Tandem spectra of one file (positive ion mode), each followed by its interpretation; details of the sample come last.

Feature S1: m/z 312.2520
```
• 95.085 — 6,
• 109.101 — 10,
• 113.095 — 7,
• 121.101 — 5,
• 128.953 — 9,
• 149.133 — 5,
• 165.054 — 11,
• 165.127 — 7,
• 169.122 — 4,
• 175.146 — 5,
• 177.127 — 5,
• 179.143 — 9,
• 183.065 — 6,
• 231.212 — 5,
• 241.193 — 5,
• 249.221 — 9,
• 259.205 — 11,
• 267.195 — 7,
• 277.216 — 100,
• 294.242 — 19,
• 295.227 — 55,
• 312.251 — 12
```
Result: Ion formula C18H34NO3+; adduct and structure open. Retention time: 510 s.
Peak assignments: 95.085: C7H11+; 109.101: C8H13+; 113.095: C7H13O+; 121.101: C9H13+; 149.133: C11H17+; 165.127: C11H17O+; 169.122: C10H17O2+; 179.143: C12H19O+; 249.221: C17H29O+ (CH5NO2 lost); 259.205: C18H27O+ (2 H2O + NH3 lost); 267.195: C16H27O3+ (C2H7N lost); 277.216: C18H29O2+ (H2O + NH3 lost); 294.242: C18H32NO2+ (H2O lost); 295.227: C18H31O3+ (NH3 lost); 312.251: C18H34NO3+ precursor

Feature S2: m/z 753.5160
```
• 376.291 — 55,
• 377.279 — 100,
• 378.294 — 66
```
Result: No annotation. Retention time: 486 s.

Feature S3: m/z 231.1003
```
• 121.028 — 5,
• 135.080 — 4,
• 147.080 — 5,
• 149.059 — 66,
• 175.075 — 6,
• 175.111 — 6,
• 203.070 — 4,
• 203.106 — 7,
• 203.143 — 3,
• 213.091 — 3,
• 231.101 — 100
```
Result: Ion formula C14H15O3+; adduct and structure open. Retention time: 442 s.
Peak assignments: 121.028: C7H5O2+; 135.080: C9H11O+ (C5H4O2 lost); 147.080: C10H11O+ (C4H4O2 lost); 149.059: C9H9O2+ (C5H6O lost); 175.075: C11H11O2+ (C3H4O lost); 175.111: C12H15O+ (C2O2 lost); 203.070: C12H11O3+ (C2H4 lost); 203.106: C13H15O2+ (CO lost); 213.091: C14H13O2+ (H2O lost); 231.101: C14H15O3+ precursor

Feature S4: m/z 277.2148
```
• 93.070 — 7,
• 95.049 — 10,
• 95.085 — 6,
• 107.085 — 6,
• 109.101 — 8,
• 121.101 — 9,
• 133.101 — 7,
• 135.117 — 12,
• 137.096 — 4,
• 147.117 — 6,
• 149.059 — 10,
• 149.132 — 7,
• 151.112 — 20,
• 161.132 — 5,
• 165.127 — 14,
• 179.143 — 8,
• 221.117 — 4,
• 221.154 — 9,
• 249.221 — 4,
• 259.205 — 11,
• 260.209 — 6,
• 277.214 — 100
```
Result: Ion formula C18H29O2+; adduct and structure open. Retention time: 450 s.
Peak assignments: 93.070: C7H9+; 95.049: C6H7O+; 95.085: C7H11+; 107.085: C8H11+; 109.101: C8H13+; 121.101: C9H13+; 133.101: C10H13+; 135.117: C10H15+; 137.096: C9H13O+; 147.117: C11H15+; 149.059: C9H9O2+; 149.132: C11H17+; 151.112: C10H15O+; 161.132: C12H17+; 165.127: C11H17O+; 179.143: C12H19O+ (C6H10O lost); 221.154: C14H21O2+ (C4H8 lost); 249.221: C17H29O+ (CO lost); 259.205: C18H27O+ (H2O lost); 277.214: C18H29O2+ precursor

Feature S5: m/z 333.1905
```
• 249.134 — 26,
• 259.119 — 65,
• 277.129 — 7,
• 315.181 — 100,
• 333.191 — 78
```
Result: Likely formula C17H24N4O3 ([M+H]+, ion C17H25N4O3+). Retention time: 398 s.
Peak assignments: 249.134: C12H17N4O2+ (C5H8O lost); 259.119: C13H15N4O2+ (C4H10O lost); 277.129: C13H17N4O3+ (C4H8 lost); 315.181: C17H23N4O2+ (H2O lost); 333.191: C17H25N4O3+ precursor
Ranked candidates for C17H24N4O3 [M+H]+: CN(C)c1cc2c(cc1NC(=O)C(C)(C)C)n(C)c(=O)c(=O)n2C: 0.13; CC(C)c1cnc2c(c1NC(=O)C(C)(C)C)c(=O)n(C)c(=O)n2C: 0.07; CCCc1cnc2c(c1NC(=O)C(C)(C)C)c(=O)n(C)c(=O)n2C: 0.05; not listed: 0.75

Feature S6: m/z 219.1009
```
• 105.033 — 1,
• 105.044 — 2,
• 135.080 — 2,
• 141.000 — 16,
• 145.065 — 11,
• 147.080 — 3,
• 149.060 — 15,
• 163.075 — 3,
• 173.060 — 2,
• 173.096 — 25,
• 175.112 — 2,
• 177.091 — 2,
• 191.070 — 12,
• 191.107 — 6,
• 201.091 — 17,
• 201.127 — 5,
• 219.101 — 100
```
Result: Ion formula C13H15O3+; adduct and structure open. Retention time: 379 s.
Peak assignments: 105.033: C7H5O+; 135.080: C9H11O+ (C4H4O2 lost); 145.065: C10H9O+ (C3H6O2 lost); 147.080: C10H11O+ (C3H4O2 lost); 149.060: C9H9O2+ (C4H6O lost); 163.075: C10H11O2+ (C3H4O lost); 173.060: C11H9O2+ (C2H6O lost); 173.096: C12H13O+ (CH2O2 lost); 175.112: C12H15O+ (CO2 lost); 177.091: C11H13O2+ (C2H2O lost); 191.070: C11H11O3+ (C2H4 lost); 191.107: C12H15O2+ (CO lost); 201.091: C13H13O2+ (H2O lost); 219.101: C13H15O3+ precursor

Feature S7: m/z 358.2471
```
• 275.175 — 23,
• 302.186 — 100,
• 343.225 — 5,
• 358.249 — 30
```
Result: Likely formula C21H31N3O2 ([M+H]+, ion C21H32N3O2+). Retention time: 467 s.
Peak assignments: 275.175: C16H23N2O2+ (C5H9N lost); 302.186: C17H24N3O2+ (C4H8 lost); 358.249: C21H32N3O2+ precursor

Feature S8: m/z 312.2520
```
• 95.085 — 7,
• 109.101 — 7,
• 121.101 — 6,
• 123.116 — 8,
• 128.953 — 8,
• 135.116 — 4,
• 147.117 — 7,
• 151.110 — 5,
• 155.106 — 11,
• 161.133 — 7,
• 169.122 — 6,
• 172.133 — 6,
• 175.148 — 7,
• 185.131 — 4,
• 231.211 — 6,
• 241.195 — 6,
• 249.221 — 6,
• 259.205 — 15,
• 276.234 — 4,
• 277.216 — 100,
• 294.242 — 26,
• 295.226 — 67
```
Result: Ion formula C18H34NO3+; adduct and structure open. Retention time: 434 s.
Peak assignments: 95.085: C7H11+; 109.101: C8H13+; 121.101: C9H13+; 123.116: C9H15+; 135.116: C10H15+; 147.117: C11H15+; 155.106: C9H15O2+; 161.133: C12H17+; 169.122: C10H17O2+; 172.133: C9H18NO2+; 231.211: C17H27+ (CH7NO3 lost); 241.195: C18H25+ (H9NO3 lost); 249.221: C17H29O+ (CH5NO2 lost); 259.205: C18H27O+ (2 H2O + NH3 lost); 277.216: C18H29O2+ (H2O + NH3 lost); 294.242: C18H32NO2+ (H2O lost); 295.226: C18H31O3+ (NH3 lost)

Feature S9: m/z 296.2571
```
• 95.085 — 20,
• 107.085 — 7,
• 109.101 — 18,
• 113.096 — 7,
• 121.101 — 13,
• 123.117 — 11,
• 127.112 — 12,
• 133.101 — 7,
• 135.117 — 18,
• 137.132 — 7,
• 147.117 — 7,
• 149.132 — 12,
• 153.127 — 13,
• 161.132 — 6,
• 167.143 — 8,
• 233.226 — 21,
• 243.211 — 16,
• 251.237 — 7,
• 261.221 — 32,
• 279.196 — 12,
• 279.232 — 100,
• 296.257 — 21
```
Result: Ion formula C18H34NO2+; adduct and structure open. Retention time: 397 s.
Peak assignments: 95.085: C7H11+; 107.085: C8H11+; 109.101: C8H13+; 113.096: C7H13O+; 121.101: C9H13+; 123.117: C9H15+; 127.112: C8H15O+; 133.101: C10H13+; 135.117: C10H15+; 137.132: C10H17+; 147.117: C11H15+; 149.132: C11H17+; 153.127: C10H17O+; 161.132: C12H17+; 167.143: C11H19O+; 233.226: C17H29+ (CH5NO2 lost); 243.211: C18H27+ (2 H2O + NH3 lost); 251.237: C17H31O+ (CH3NO lost); 261.221: C18H29O+ (H2O + NH3 lost); 279.232: C18H31O2+ (NH3 lost); 296.257: C18H34NO2+ precursor

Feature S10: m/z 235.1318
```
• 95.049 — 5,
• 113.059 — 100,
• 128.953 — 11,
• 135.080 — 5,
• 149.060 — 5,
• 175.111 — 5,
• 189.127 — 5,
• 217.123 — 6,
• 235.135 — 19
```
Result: Ion formula C14H19O3+; adduct and structure open. Retention time: 407 s.
Peak assignments: 95.049: C6H7O+; 113.059: C6H9O2+; 135.080: C9H11O+; 149.060: C9H9O2+ (C5H10O lost); 175.111: C12H15O+ (C2H4O2 lost); 189.127: C13H17O+ (CH2O2 lost); 217.123: C14H17O2+ (H2O lost); 235.135: C14H19O3+ precursor

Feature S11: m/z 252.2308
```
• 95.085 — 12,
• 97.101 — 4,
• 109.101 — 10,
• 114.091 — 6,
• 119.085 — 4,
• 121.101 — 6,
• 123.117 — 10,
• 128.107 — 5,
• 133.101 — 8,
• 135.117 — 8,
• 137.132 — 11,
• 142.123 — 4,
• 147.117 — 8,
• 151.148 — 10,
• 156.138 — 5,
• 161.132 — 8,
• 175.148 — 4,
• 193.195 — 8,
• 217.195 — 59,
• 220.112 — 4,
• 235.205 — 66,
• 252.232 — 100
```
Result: Ion formula C16H30NO+; adduct and structure open. Retention time: 498 s.
Peak assignments: 95.085: C7H11+; 97.101: C7H13+; 109.101: C8H13+; 114.091: C6H12NO+; 119.085: C9H11+; 121.101: C9H13+; 123.117: C9H15+; 128.107: C7H14NO+; 133.101: C10H13+; 135.117: C10H15+; 137.132: C10H17+; 142.123: C8H16NO+; 151.148: C11H19+; 156.138: C9H18NO+ (C7H12 lost); 175.148: C13H19+ (C3H11NO lost); 193.195: C14H25+ (C2H5NO lost); 217.195: C16H25+ (H2O + NH3 lost); 235.205: C16H27O+ (NH3 lost); 252.232: C16H30NO+ precursor

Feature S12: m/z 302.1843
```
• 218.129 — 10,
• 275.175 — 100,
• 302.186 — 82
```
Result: Likely formula C17H23N3O2 ([M+H]+, ion C17H24N3O2+). Retention time: 458 s.
Peak assignments: 218.129: C12H16N3O+ (C5H8O lost); 275.175: C16H23N2O2+ (HCN lost); 302.186: C17H24N3O2+ precursor

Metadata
Organism: Homo sapiens
Mass spectrometer: LTQ Orbitrap Velos
Preparation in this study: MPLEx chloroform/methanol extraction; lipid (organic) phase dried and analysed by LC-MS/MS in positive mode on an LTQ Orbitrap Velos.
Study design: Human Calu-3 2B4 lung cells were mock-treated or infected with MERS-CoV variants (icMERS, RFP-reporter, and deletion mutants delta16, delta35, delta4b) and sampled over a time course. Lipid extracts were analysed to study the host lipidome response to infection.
Treatment: mock infection
Material: Calu-3 2B4 cells
Method: lipidomics, positive mode
Time: 3 hours
Dataset: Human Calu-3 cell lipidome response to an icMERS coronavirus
